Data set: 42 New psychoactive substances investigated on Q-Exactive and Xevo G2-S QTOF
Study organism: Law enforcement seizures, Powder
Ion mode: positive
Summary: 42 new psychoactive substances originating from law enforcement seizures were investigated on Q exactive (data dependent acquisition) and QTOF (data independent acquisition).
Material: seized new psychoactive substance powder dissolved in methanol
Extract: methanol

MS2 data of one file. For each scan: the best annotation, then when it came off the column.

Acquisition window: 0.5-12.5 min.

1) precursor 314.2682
strong (>30%): 279.2319 [C18H31O2+]
medium (5-30%): 67.0556 [C5H7+] 71.0867 [C5H11+] 81.0710 [C6H9+] 86.0612 92.1172 95.0505 [C6H7O+] 95.0869 [C7H11+] 109.1025 [C8H13+] 221.1915 [C15H25O+] 247.8278 273.1461 280.2404 296.2990
2) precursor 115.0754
strong (>30%): 55.0552 [C4H7+] 69.0707 [C5H9+] 71.0567
medium (5-30%): 59.0501 [C3H7O+] 67.0551 [C5H7+] 70.0534 71.0503 [C4H7O+] 72.0413 73.0657 [C4H9O+] 75.0118 88.0763 91.0579 97.0653 [C6H9O+] 115.0758 [C6H11O2+ precursor]
3) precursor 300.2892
strong (>30%): 58.0660 [C3H8N+] 104.0721 [C4H10NO2+] 300.2910 [C18H38NO2+ precursor]
medium (5-30%): 57.0711 [C4H9+] 74.0975 [C4H12N+] 184.8907
weak (<5%): 63.0258 69.0708 [C5H9+] 89.0606 100.0764 [C5H10NO+] 136.0313 168.1726
4) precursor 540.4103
strong (>30%): 89.0603 [C4H9O2+] 133.0859 [C6H13O3+] 327.2017 [C14H31O8+]
medium (5-30%): 92.1169 177.1134 [C8H17O4+] 197.1918 [C13H25O+]
weak (<5%): 87.0453 [C4H7O2+] 283.1766 [C12H27O7+]
5) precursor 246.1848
strong (>30%): 172.1120 [C12H14N+] 228.1746 [C16H22N+] 246.1851 [C16H24NO+ precursor]
medium (5-30%): 72.0815 [C4H10N+] 105.0349 [C7H5O+] 117.0717 [C9H9+] 129.0716 [C10H9+] 133.0649 [C9H9O+] 170.0988 173.1186 175.1144 186.1278 [C13H16N+] 228.1421 229.1776
6) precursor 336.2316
strong (>30%): 91.0548 [C7H7+] 336.2319 [C23H30NO+ precursor]
medium (5-30%): 92.0591 140.1432 [C9H18N+] 181.1015 [C14H13+] 195.0805 [C14H11O+]
weak (<5%): 70.0665 [C4H8N+] 84.0822 [C5H10N+]
7) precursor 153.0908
strong (>30%): 89.0604 128.0195 130.0186
medium (5-30%): 93.0715 [C7H9+] 95.0496 [C6H7O+] 100.0249 105.0049 109.1018 [C8H13+] 113.9654 118.0365 129.0228 131.9760 146.0318 153.0914 [C9H13O2+ precursor]
8) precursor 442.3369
strong (>30%): 89.0603 [C4H9O2+] 133.0879 [C6H13O3+]
medium (5-30%): 55.9734 57.0711 [C4H9+] 69.0460 177.1139 [C8H17O4+] 239.1518 [C10H23O6+] 291.7313 425.3129 [C21H45O8+]
9) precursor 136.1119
strong (>30%): 91.0550 [C7H7+] 136.1122 [C9H14N+ precursor]
medium (5-30%): 59.0504 71.0305 73.0659 120.0814 [C8H10N+]
weak (<5%): 67.0554 [C5H7+] 79.0555 [C6H7+] 93.0586 93.0709 [C7H9+] 107.0870 [C8H11+] 110.0614 128.9526
10) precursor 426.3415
strong (>30%): 89.0603 [C4H9O2+] 133.0860 [C6H13O3+] 283.1746 [C12H27O7+]
medium (5-30%): 90.0643 177.1138 [C8H17O4+] 195.1228 [C8H19O5+] 357.1532
weak (<5%): 284.1824

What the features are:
1 (314.2682): The ion is C18H36NO3+. Confidence 1.00. tR 11.7 min.
2 (115.0754): Ion C6H11O2+, likely [M+H]+ of C6H10O2; structure open. Confidence 0.98. tR 12.4 min.
3 (300.2892): The ion is C18H38NO2+. Confidence 1.00. tR 11.7 min.
4 (540.4103): Ion C27H58NO9+, likely [M+NH4]+ of C27H54O9; structure open. Class: Carboxylic acids and derivatives. Confidence 0.95. tR 11.6 min.
Structure candidates for C27H54O9 [M+NH4]+, most likely first: CCCCCCCCCCCCCOCCOCCOCCOCCOCCOCCOCC(=O)O: 0.27; CCCCCCCCCCCCCOC(=O)COCCOCCOCCOCCOCCOCCO (in silico): 0.03; none of these: 0.70
5 (246.1848): The ion is C16H24NO+. tR 5.0 min.
6 (336.2316): Best ion formula, uncertain: C23H30NO+. Confidence 0.78. tR 10.2 min.
7 (153.0908): Ion C9H13O2+, likely [M+H]+ of C9H12O2; structure open. Confidence 0.95. tR 1.7 min.
8 (442.3369): Ion C21H48NO8+, likely [M+NH4]+ of C21H44O8; structure open. Class: Organooxygen compounds. tR 11.3 min.
Structure candidates for C21H44O8 [M+NH4]+, most likely first: CCCCCCCOCCOCCOCCOCCOCCOCCOCCO: 0.48; CCC(C)CCCOCCOCCOCCOCCOCCOCCOCCO: 0.06; none of these: 0.46
9 (136.1119): The ion is C9H14N+. Class: Benzene and substituted derivatives. Confidence 1.00. tR 4.6 min.
10 (426.3415): Ion C21H48NO7+, likely [M+NH4]+ of C21H44O7; structure open. Class: Organooxygen compounds. Confidence 0.92. tR 11.8 min.
Structure candidates for C21H44O7 [M+NH4]+, most likely first: CCCCCCC(CC)OCCOCCOCCOCCOCCOCCO: 0.07; CCCCCCCC(C)OCCOCCOCCOCCOCCOCCO (in silico): 0.06; CCCCCCCCCOCCOCCOCCOCCOCCOCCO: 0.05; CCCCC(CCCC)OCCOCCOCCOCCOCCOCCO (in silico): 0.04; CCCCCC(CCC)OCCOCCOCCOCCOCCOCCO: 0.03; none of these: 0.75
